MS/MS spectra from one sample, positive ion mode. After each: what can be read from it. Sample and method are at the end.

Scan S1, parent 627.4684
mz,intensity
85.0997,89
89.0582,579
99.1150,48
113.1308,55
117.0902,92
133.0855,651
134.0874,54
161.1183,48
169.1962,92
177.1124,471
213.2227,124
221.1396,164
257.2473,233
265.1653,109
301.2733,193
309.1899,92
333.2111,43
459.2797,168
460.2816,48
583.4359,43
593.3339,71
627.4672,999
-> C32H67O11+; most likely C32H66O11 as [M+H]+. No structure assigned. Class: Organooxygen compounds. Eluted at 6.4 min.
Fragment ions: 117.0902 C6H13O2+ | 133.0855 C6H13O3+ | 177.1124 C8H17O4+ | 257.2473 C16H33O2+ | 265.1653 C12H25O6+ | 301.2733 C18H37O3+ | 309.1899 C14H29O7+ | 459.2797 C20H43O11+ loss of C12H24 | 627.4672 precursor
Possible structures for C32H66O11 [M+H]+ (probability): CCCCCCCCCCCCOCCOCCOCCOCCOCCOCCOCCOCCOCCOCCO 46% | none of these 54%

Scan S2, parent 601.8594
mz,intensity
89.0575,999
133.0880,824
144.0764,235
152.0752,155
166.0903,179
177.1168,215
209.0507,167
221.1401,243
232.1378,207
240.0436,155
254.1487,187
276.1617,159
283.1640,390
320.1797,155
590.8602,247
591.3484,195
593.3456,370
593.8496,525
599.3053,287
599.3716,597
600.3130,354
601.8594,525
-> No annotation. Eluted at 3.4 min.

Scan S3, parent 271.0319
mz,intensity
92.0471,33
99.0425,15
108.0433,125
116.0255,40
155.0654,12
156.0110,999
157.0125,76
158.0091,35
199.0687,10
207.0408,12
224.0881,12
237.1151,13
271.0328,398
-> sulfamethizole, C9H10N4O2S2, [M+H]+, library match (level 2). SMILES Cc1nnc(NS(=O)(=O)c2ccc(N)cc2)s1. Class: Benzenoids > Benzene and substituted derivatives. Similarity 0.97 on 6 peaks. Eluted at 2.1 min.
Fragment ions: 108.0433 C6H6NO+ loss of C3H5N3OS2 | 156.0110 C6H6NO2S+ (*S(=O)(=O)c1ccc(N)cc1) | 158.0091 C6H8NS2+ loss of C3H3N3O2 | 271.0328 precursor

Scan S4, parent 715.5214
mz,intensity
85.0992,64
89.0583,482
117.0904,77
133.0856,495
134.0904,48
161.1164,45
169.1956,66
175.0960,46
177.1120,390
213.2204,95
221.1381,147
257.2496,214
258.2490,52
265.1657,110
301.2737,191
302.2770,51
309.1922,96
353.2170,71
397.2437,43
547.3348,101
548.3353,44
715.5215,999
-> C36H75O13+; most likely C36H74O13 as [M+H]+. No structure assigned. Class: Organooxygen compounds. Eluted at 6.4 min.
Fragment ions: 117.0904 C6H13O2+ | 133.0856 C6H13O3+ | 161.1164 C8H17O3+ | 169.1956 C12H25+ | 175.0960 C8H15O4+ | 177.1120 C8H17O4+ | 213.2204 C14H29O+ | 221.1381 C10H21O5+ | 301.2737 C18H37O3+ | 353.2170 C16H33O8+ | 397.2437 C18H37O9+ | 715.5215 precursor
Possible structures for C36H74O13 [M+H]+ (probability): CCCCCCCCCCCCOCCOCCOCCOCCOCCOCCOCCOCCOCCOCCOCCOCCO 30% | none of these 70%

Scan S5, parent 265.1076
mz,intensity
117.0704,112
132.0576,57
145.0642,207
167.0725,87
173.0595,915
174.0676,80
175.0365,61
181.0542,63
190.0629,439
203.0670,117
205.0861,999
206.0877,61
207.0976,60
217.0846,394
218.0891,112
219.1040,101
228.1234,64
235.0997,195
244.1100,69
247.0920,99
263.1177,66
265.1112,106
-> Ion formula C14H17O5+; adduct and structure open. Eluted at 3.5 min.
Fragment ions: 117.0704 C9H9+ loss of C5H8O5 | 145.0642 C10H9O+ loss of C4H8O4 | 173.0595 C11H9O2+ loss of C3H8O3 | 190.0629 C11H10O3+• | 205.0861 C12H13O3+ loss of C2H4O2 | 217.0846 C13H13O3+ loss of CH4O2

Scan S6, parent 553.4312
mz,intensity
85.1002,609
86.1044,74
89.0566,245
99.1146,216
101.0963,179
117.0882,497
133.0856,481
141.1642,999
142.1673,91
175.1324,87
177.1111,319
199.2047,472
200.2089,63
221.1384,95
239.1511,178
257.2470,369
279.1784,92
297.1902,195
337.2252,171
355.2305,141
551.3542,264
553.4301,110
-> C29H61O9+; most likely C29H60O9 as [M+H]+. No structure assigned. Class: Organooxygen compounds. Eluted at 6.7 min.
Fragment ions: 85.1002 C6H13+ | 101.0963 C6H13O+ | 133.0856 C6H13O3+ | 141.1642 C10H21+ | 175.1324 C9H19O3+ | 177.1111 C8H17O4+ | 199.2047 C13H27O+ | 221.1384 C10H21O5+ | 257.2470 C16H33O2+ | 279.1784 C13H27O6+ | 297.1902 C13H29O7+ | 355.2305 C16H35O8+ loss of C13H26O | 553.4301 precursor
Possible structures for C29H60O9 [M+H]+ (probability): CCCCCCCCCCOCC(C)OCC(C)OCC(C)OCCOCCOCCOCCOCCO (in silico) 17% | none of these 83%

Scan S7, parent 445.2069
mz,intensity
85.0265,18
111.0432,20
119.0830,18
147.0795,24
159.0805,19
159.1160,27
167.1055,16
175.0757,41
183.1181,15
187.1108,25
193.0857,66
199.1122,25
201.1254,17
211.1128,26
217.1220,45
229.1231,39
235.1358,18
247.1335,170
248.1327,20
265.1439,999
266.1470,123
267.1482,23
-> [M+H]+ of C21H32O10; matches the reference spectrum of CC(C=CC1(O)C2(C)COC1(C)CC(OC1OC(CO)C(O)C(O)C1O)C2)=CC(=O)O. Stereochemistry is not determined. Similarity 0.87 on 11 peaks. Eluted at 2.3 min.
Fragment ions: 111.0432 C6H7O2+ | 167.1055 C10H15O2+ | 187.1108 C13H15O+ | 193.0857 C11H13O3+ | 199.1122 C14H15O+ | 217.1220 C14H17O2+ | 247.1335 C15H19O3+ loss of C6H14O7 | 265.1439 C15H21O4+ loss of C6H12O6

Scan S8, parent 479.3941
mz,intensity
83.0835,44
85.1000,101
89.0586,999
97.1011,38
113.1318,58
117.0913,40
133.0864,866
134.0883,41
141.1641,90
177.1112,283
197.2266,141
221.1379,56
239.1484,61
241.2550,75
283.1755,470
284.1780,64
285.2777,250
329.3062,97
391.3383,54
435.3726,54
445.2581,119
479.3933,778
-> C26H55O7+; most likely C26H54O7 as [M+H]+. No structure assigned. Class: Organooxygen compounds. Eluted at 7.1 min.
Fragment ions: 85.1000 C6H13+ | 113.1318 C8H17+ | 117.0913 C6H13O2+ | 141.1641 C10H21+ | 197.2266 C14H29+ | 239.1484 C10H23O6+ | 283.1755 C12H27O7+ loss of C14H28 | 285.2777 C18H37O2+ loss of C8H18O5 | 479.3933 precursor
Possible structures for C26H54O7 [M+H]+ (probability): 3,6,9,12,15,18-Hexaoxadotriacontan-1-ol, CCCCCCCCCCCCCCOCCOCCOCCOCCOCCOCCO 47% | none of these 53%

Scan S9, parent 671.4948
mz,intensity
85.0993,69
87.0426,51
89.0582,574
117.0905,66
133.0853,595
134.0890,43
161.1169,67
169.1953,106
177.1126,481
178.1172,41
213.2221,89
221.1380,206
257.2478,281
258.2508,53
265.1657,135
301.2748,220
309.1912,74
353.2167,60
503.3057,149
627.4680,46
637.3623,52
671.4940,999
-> C34H71O12+; most likely C34H70O12 as [M+H]+. No structure assigned. Class: Organooxygen compounds. Eluted at 6.4 min.
Fragment ions: 117.0905 C6H13O2+ | 133.0853 C6H13O3+ | 161.1169 C8H17O3+ | 169.1953 C12H25+ | 177.1126 C8H17O4+ | 221.1380 C10H21O5+ | 257.2478 C16H33O2+ | 309.1912 C14H29O7+ | 353.2167 C16H33O8+ | 503.3057 C22H47O12+ loss of C12H24 | 627.4680 C32H67O11+ loss of C2H4O | 671.4940 precursor
Possible structures for C34H70O12 [M+H]+ (probability): CCCCCCCCCCCCOCCOCCOCCOCCOCCOCCOCCOCCOCCOCCOCCO 45% | none of these 55%

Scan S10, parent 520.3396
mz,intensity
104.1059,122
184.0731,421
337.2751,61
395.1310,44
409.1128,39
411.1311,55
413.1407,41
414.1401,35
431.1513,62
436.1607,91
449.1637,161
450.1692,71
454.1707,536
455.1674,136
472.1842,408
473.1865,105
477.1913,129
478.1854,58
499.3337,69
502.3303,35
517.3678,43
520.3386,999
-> Level 3: LPC 18:2 | C26H50NO7P | [M+H]+. The chain is known only by its carbons and double bonds. Eluted at 5.9 min.
Fragment ions: 104.1059 C5H14NO+ | 184.0731 C5H15NO4P+ | 337.2751 C24H35N+• | 502.3303 C26H49NO6P+ loss of H2O | 520.3386 precursor
